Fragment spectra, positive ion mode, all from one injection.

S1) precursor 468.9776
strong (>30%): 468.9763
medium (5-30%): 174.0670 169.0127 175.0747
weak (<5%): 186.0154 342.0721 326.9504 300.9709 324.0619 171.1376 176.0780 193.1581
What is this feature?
Unknown. Retention time: 422 s.

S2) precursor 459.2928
strong (>30%): 459.2914 [precursor]
weak (<5%): 315.1768 [C14H28NaO6+ (loss of C8H16O2)] 261.1295 [C10H22NaO6+ (loss of C12H22O2)] 89.0592 [C4H9O2+] 133.0855
Annotation?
Ion formula C22H44NaO8+; adduct and structure open. Retention time: 535 s.
Ranked candidates for C22H44O8 [M+Na]+: CCCCCCCCCCOCCOCCOCCOCCOCCOCC(=O)O: 0.28 | CCCCCCCCCC(=O)OCCOCCOCCOCCOCCOCCO: 0.04 | other: 0.68

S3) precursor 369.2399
strong (>30%): 187.0358 [C4H12O6P+ (loss of C13H26)] 98.9835 [H4O4P+]
medium (5-30%): 89.0591 [C4H9O2+] 71.0850 [C5H11+] 85.1006 [C6H13+] 57.0694 [C4H9+] 124.9992 [C2H6O4P+]
weak (<5%): 369.2392 [precursor] 116.9942 169.0254
Annotation?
Likely formula C17H37O6P ([M+H]+, ion C17H38O6P+). Likely class: Organic phosphoric acids and derivatives. Retention time: 556 s.
Ranked candidates for C17H37O6P [M+H]+: 2-(2-tridecoxyethoxy)ethyl dihydrogen phosphate, CCCCCCCCCCCCCOCCOCCOP(=O)(O)O: 0.23 | 2-[2-(11-methyldodecoxy)ethoxy]ethyl dihydrogen phosphate, CC(C)CCCCCCCCCCOCCOCCOP(=O)(O)O: 0.13 | other: 0.64

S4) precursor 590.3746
strong (>30%): 159.1013 [C8H15O3+] 133.0856 89.0594 [C4H9O2+]
medium (5-30%): 87.0437 [C4H7O2+] 103.0382 [C4H7O3+] 177.1109 [C8H17O4+]
weak (<5%): 184.0718 107.0694 [C4H11O3+] 163.0951 439.8951 135.0795 384.6734 289.0708 363.0594
What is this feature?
Likely formula C26H52O13 ([M+NH4]+, ion C26H56NO13+). Likely class: Carboxylic acids and derivatives. Retention time: 373 s.
Ranked candidates for C26H52O13 [M+NH4]+: CCCCOC(=O)COCCOCCOCCOCCOCCOCCOCCOCCOCCOCCO (in silico): 0.14 | other: 0.86

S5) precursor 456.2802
strong (>30%): 201.1114 [C10H17O4+]
medium (5-30%): 245.1375 [C12H21O5+] 289.1634 456.2793 [precursor] 333.1890 421.2401 [C20H37O9+ (loss of H2O + NH3)]
weak (<5%): 89.0592 [C4H9O2+] 133.0856 438.2658 183.1013
What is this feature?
Likely formula C20H38O10 ([M+NH4]+, ion C20H42NO10+). Retention time: 312 s.
Ranked candidates for C20H38O10 [M+NH4]+: O=C(O)CCCCCCC(=O)OCCOCCOCCOCCOCCOCCO (in silico): 0.18 | other: 0.82

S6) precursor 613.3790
strong (>30%): 243.1584 [C13H23O4+]
medium (5-30%): 287.1848 [C15H27O5+] 89.0592 [C4H9O2+] 133.0856 331.2100 [C17H31O6+]
weak (<5%): 269.1745 135.1168 225.1478 286.1726 153.1268 285.1686
What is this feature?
Ion formula C29H57O13+; adduct and structure open. Another ion of the same compound would help confirm this. Retention time: 421 s.

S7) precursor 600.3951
strong (>30%): 229.1425 [C12H21O4+]
medium (5-30%): 273.1688 [C14H25O5+] 317.1924 133.0850 89.0588 [C4H9O2+] 361.2199
weak (<5%): 183.9191 186.9416 246.7239 203.0891 231.9969 540.3167 135.0285
Which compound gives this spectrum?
Likely formula C28H54O12 ([M+NH4]+, ion C28H58NO12+). Likely class: Fatty Acyls. Retention time: 387 s.

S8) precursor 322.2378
strong (>30%): 132.0650 [C5H10NO3+ (loss of C14H22)] 162.1117 [C7H16NO3+ (loss of C12H16)]
medium (5-30%): 127.0384 [C6H7O3+ (loss of C13H25N)] 174.0750 304.0831 304.1751 305.1117 296.0684 278.1487 304.1300 160.0955 [C7H14NO3+ (loss of C12H18)] 146.0801 [C6H12NO3+ (loss of C13H20)] 278.0571 128.0699 [C6H10NO2+ (loss of C13H22O)]
What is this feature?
Ion formula C19H32NO3+; adduct and structure open. Retention time: 49 s.

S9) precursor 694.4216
strong (>30%): 133.0855 89.0593 [C4H9O2+] 103.0385 [C4H7O3+]
medium (5-30%): 177.1118 [C8H17O4+] 87.0437 [C4H7O2+] 131.0698 [C6H11O3+] 101.0593 [C5H9O2+] 145.0858 [C7H13O3+] 147.0649 [C6H11O4+] 175.0958 [C8H15O4+] 163.0963 [C7H15O4+] 107.0699 [C4H11O3+]
weak (<5%): 113.0593 [C6H9O2+] 143.0698 [C7H11O3+]
What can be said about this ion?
Likely formula C30H60O16 ([M+NH4]+, ion C30H64NO16+). Likely class: Carboxylic acids and derivatives. Retention time: 262 s.
Ranked candidates for C30H60O16 [M+NH4]+: CCOC(=O)COCCOCCOCCOCCOCCOCCOCCOCCOCCOCCOCCOCCOCCO (in silico): 0.11 | COCCOCCOCCOCCOCCOCCOCCOCCOCCOCCOCCOCCOCCOCC(=O)OC: 0.04 | other: 0.85

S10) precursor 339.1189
strong (>30%): 339.1171 [precursor] 321.1066 [C15H17N2O6+ (loss of H2O)]
medium (5-30%): 293.1119 [C14H17N2O5+ (loss of CH2O2)] 321.1431 303.0959 [C15H15N2O5+ (loss of 2 H2O)] 322.0898 [C15H16NO7+ (loss of NH3)] 277.1192 275.1015 [C14H15N2O4+ (loss of CH2O2 + H2O)]
weak (<5%): 294.0956 [C14H16NO6+ (loss of CH3NO)] 279.0949 276.0863 [C14H14NO5+ (loss of CH5NO2)] 321.0713 295.1276 [C14H19N2O5+ (loss of CO2)] 303.1328
What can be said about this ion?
Likely formula C15H18N2O7 ([M+H]+, ion C15H19N2O7+). Retention time: 77 s.

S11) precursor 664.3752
strong (>30%): 117.0541 [C5H9O3+] 89.0592 [C4H9O2+] 133.0854
medium (5-30%): 147.1010 [C7H15O3+] 87.0436 [C4H7O2+] 59.0487 [C3H7O+] 161.0806 [C7H13O4+] 103.0750 [C5H11O2+] 177.1107 [C8H17O4+] 107.0697 [C4H11O3+]
weak (<5%): 131.0699 [C6H11O3+] 101.0592 [C5H9O2+] 191.1274 591.2966
What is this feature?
Likely formula C28H54O16 ([M+NH4]+, ion C28H58NO16+). Likely class: Carboxylic acids and derivatives. Retention time: 329 s.
Ranked candidates for C28H54O16 [M+NH4]+: COC(=O)COCCOCCOCCOCCOCCOCCOCCOCCOCCOCCOCCOCC(=O)OC: 0.46 | O=C(O)CCOCCOCCOCCOCCOCCOCCOCCOCCOCCOCCOCCOCCC(=O)O: 0.20 | other: 0.34

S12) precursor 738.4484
strong (>30%): 87.0435 [C4H7O2+] 89.0591 [C4H9O2+] 133.0853
medium (5-30%): 131.0698 [C6H11O3+] 177.1113 [C8H17O4+]
weak (<5%): 103.0383 107.0699 219.1233
What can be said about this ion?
Likely formula C32H64O17 ([M+NH4]+, ion C32H68NO17+). Likely class: Organooxygen compounds. Retention time: 308 s.
Ranked candidates for C32H64O17 [M+NH4]+: CC(=O)OCCOCCOCCOCCOCCOCCOCCOCCOCCOCCOCCOCCOCCOCCOCCO: 0.44 | other: 0.56

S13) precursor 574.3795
strong (>30%): 187.1323 [C10H19O3+]
medium (5-30%): 169.1219 [C10H17O2+] 133.0854 89.0592 [C4H9O2+] 166.1223 [C10H16NO+]
weak (<5%): 117.0543 [C5H9O3+] 125.0961 177.1123 159.0654 231.1588
Best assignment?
Likely formula C26H52O12 ([M+NH4]+, ion C26H56NO12+). Likely class: Fatty Acyls. Retention time: 339 s.
Ranked candidates for C26H52O12 [M+NH4]+: O=C(CCCCCCCO)OCCOCCOCCOCCOCCOCCOCCOCCOCCO (in silico): 0.16 | CCCCCC(O)CC(=O)OCCOCCOCCOCCOCCOCCOCCOCCOCCO (in silico): 0.03 | other: 0.81

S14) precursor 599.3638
strong (>30%): 229.1429 [C12H21O4+]
medium (5-30%): 273.1690 [C14H25O5+] 89.0593 [C4H9O2+] 133.0854 317.1945 [C16H29O6+]
weak (<5%): 255.1579 [C14H23O4+] 121.1008 139.1115 211.1321
Which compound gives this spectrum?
Ion formula C28H55O13+; adduct and structure open. Retention time: 391 s.

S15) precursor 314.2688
strong (>30%): 104.0701 [C4H10NO2+]
weak (<5%): 95.0850
What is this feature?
Ion formula C18H36NO3+; adduct and structure open. Likely class: Carboxylic acids and derivatives. Retention time: 628 s.

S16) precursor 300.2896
strong (>30%): 300.2885 [precursor]
weak (<5%): 104.0699 [C4H10NO2+ (loss of C14H28)] 240.2676 [C16H34N+ (loss of C2H4O2)] 282.1537 71.0853 [C5H11+] 282.2788 [C18H36NO+ (loss of H2O)] 163.1482 [C12H19+ (loss of C6H19NO2)]
Best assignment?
Likely formula C18H37NO2 ([M+H]+, ion C18H38NO2+). Retention time: 530 s.
Ranked candidates for C18H37NO2 [M+H]+: methyl 2-(tetradecylamino)propanoate, CCCCCCCCCCCCCCNC(C)C(=O)OC: 0.11 | other: 0.89

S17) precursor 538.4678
strong (>30%): 85.1007 [C6H13+] 71.0851 [C5H11+] 57.0695 [C4H9+] 111.1163 [C8H15+] 103.0748 [C5H11O2+]
medium (5-30%): 89.0591 125.1319 [C9H17+] 147.1010 [C7H15O3+] 97.1006 [C7H13+] 99.1163 [C7H15+] 59.0488 [C3H7O+] 69.0694 [C5H9+] 113.1320 [C8H17+] 83.0851 [C6H11+]
What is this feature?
Likely formula C29H60O7 ([M+NH4]+, ion C29H64NO7+). Likely class: Organooxygen compounds. Retention time: 658 s.
Ranked candidates for C29H60O7 [M+NH4]+: CCCCCCCCCCCCCOCC(C)OCC(C)OCC(C)OCC(C)OCCOCCO: 0.25 | CCCCCCCCCCCCCCOCC(C)OCC(C)OCC(C)OCCOCCOCCO: 0.04 | CCCCCCCCCCCCCCCOCC(C)OCC(C)OCCOCCOCCOCCO: 0.03 | other: 0.68

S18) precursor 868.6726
strong (>30%): 227.1999 [C14H27O2+] 255.2311 [C16H31O2+]
medium (5-30%): 241.2155 [C15H29O2+]
weak (<5%): 133.0855 199.1688 283.2624
Best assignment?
Likely formula C46H90O13 ([M+NH4]+, ion C46H94NO13+). Likely class: Glycerolipids. Retention time: 749 s.
Ranked candidates for C46H90O13 [M+NH4]+: CCCCCCCCCCCCCC(=O)OCCOCCOCCOCCOCCOCCOCCOCCOCCOCCOC(=O)CCCCCCCCCCC (in silico): 0.22 | other: 0.78

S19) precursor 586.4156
strong (>30%): 225.1842 [C14H25O2+]
medium (5-30%): 243.1586 [C13H23O4+] 243.1942 [C14H27O3+] 133.0854 89.0580
What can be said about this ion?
Likely formula C28H56O11 ([M+NH4]+, ion C28H60NO11+). Likely class: Fatty Acyls. Retention time: 464 s.

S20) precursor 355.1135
strong (>30%): 355.1134 [precursor] 337.1024 [C15H17N2O7+ (loss of H2O)]
medium (5-30%): 319.0920 [C15H15N2O6+ (loss of 2 H2O)] 293.1134 [C14H17N2O5+ (loss of CH2O3)] 291.0966 [C14H15N2O5+ (loss of CH2O2 + H2O)] 309.1077 [C14H17N2O6+ (loss of CH2O2)]
weak (<5%): 275.1026 [C14H15N2O4+ (loss of CH4O4)] 311.1211
Which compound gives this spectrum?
Likely formula C15H18N2O8 ([M+H]+, ion C15H19N2O8+). Retention time: 54 s.
Ranked candidates for C15H18N2O8 [M+H]+: O=C(O)CCCC(NC=CC1=CC(C(=O)O)=NC(C(=O)O)C1)C(=O)O (in silico): 0.08 | Nc1c(CC(=O)O)c(N)c(CC(=O)O)c(CC(=O)O)c1CCC(=O)O: 0.04 | Nc1c(CCC(=O)O)c(CC(=O)O)c(N)c(CC(=O)O)c1CC(=O)O: 0.03 | other: 0.85

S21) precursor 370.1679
strong (>30%): 128.0523 [C6H10NS+] 84.0439 [C4H6NO+]
medium (5-30%): 370.1677 [precursor] 127.0749 [C7H11O2+] 184.0783 [C9H14NOS+ (loss of C9H14O4)] 94.0646 [C6H8N+] 109.0644 [C7H9O+] 310.1459 [C16H24NO3S+ (loss of C2H4O2)] 67.0538 [C5H7+] 118.0314 [C4H8NOS+] 116.0161 [C4H6NOS+] 220.1323 [C13H18NO2+ (loss of C5H10O3S)]
weak (<5%): 254.1202 [C13H20NO2S+ (loss of C5H8O3)] 150.0906 [C9H12NO+]
Annotation?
Likely formula C18H27NO5S ([M+H]+, ion C18H28NO5S+). Retention time: 319 s.

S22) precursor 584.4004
strong (>30%): 133.0854 89.0592 [C4H9O2+] 177.1115 [C8H17O4+] 197.1531 [C12H21O2+] 185.1165 [C10H17O3+] 241.1787 [C14H25O3+]
medium (5-30%): 141.0903 [C8H13O2+] 371.2269 [C16H35O9+] 184.0728 87.0439 [C4H7O2+] 327.1984 123.0804 [C8H11O+] 57.0701 [C4H9+] 107.0701 [C4H11O3+]
Which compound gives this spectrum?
Likely formula C28H54O11 ([M+NH4]+, ion C28H58NO11+). Retention time: 456 s.

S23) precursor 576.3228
strong (>30%): 117.0541 [C5H9O3+] 89.0592 [C4H9O2+] 133.0854
medium (5-30%): 87.0436 [C4H7O2+] 147.1010 [C7H15O3+] 103.0746 [C5H11O2+] 161.0803 [C7H13O4+] 177.1118 [C8H17O4+] 59.0487 [C3H7O+] 101.0592 [C5H9O2+] 131.0698 [C6H11O3+] 145.0853 [C7H13O3+] 107.0698 [C4H11O3+] 113.0590 [C6H9O2+]
Annotation?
Likely formula C24H46O14 ([M+NH4]+, ion C24H50NO14+). Likely class: Carboxylic acids and derivatives. Retention time: 316 s.
Ranked candidates for C24H46O14 [M+NH4]+: O=C(O)CCOCCOCCOCCOCCOCCOCCOCCOCCOCCOCCC(=O)O: 0.24 | COC(=O)COCCOCCOCCOCCOCCOCCOCCOCCOCCOCC(=O)OC: 0.22 | other: 0.54

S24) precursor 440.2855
strong (>30%): 229.1425 [C12H21O4+] 440.2824 [precursor]
medium (5-30%): 183.1367 [C11H19O2+] 334.2341
weak (<5%): 133.0857 215.1265 [C11H19O4+] 422.2670 259.1532 341.1750 391.2301 170.2018 303.1768 253.0124
Annotation?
Likely formula C20H38O9 ([M+NH4]+, ion C20H42NO9+). Retention time: 414 s.
Ranked candidates for C20H38O9 [M+NH4]+: O=C(O)CCCCCCCCC(=O)OCCOCCOCCOCCOCCO: 0.48 | other: 0.52

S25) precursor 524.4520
strong (>30%): 71.0850 [C5H11+] 85.1006 [C6H13+] 57.0695 [C4H9+] 89.0592 111.1162 [C8H15+]
medium (5-30%): 147.1010 [C7H15O3+] 103.0748 [C5H11O2+] 125.1319 [C9H17+] 133.0853 97.1007 [C7H13+] 99.1162 [C7H15+] 113.1320 [C8H17+] 83.0851 [C6H11+] 69.0694 [C5H9+]
Identity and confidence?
Likely formula C28H58O7 ([M+NH4]+, ion C28H62NO7+). Likely class: Organooxygen compounds. Retention time: 645 s.
Ranked candidates for C28H58O7 [M+NH4]+: CCCCCCCCCCCCCOCC(C)OCC(C)OCC(C)OCCOCCOCCO: 0.21 | other: 0.79

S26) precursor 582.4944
strong (>30%): 71.0851 [C5H11+] 85.1007 [C6H13+] 57.0695 [C4H9+] 89.0592 111.1163 [C8H15+]
medium (5-30%): 103.0748 [C5H11O2+] 125.1320 [C9H17+] 147.1011 [C7H15O3+] 97.1007 [C7H13+] 131.1062 [C7H15O2+] 99.1162 [C7H15+] 133.0856 113.1320 [C8H17+] 69.0694 [C5H9+]
What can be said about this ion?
Likely formula C31H64O8 ([M+NH4]+, ion C31H68NO8+). Likely class: Organooxygen compounds. Retention time: 653 s.
Ranked candidates for C31H64O8 [M+NH4]+: CCCCCCCCCCCCCOCC(C)OCC(C)OCC(C)OCC(C)OCCOCCOCCO: 0.11 | CCCCCCCCCCCCCOCCOCC(C)OCC(C)OCC(C)OCC(C)OCCOCCO (in silico): 0.09 | other: 0.80

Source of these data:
Source given for the study: environmental samples
MS platform: LTQ Orbitrap Elite
Sample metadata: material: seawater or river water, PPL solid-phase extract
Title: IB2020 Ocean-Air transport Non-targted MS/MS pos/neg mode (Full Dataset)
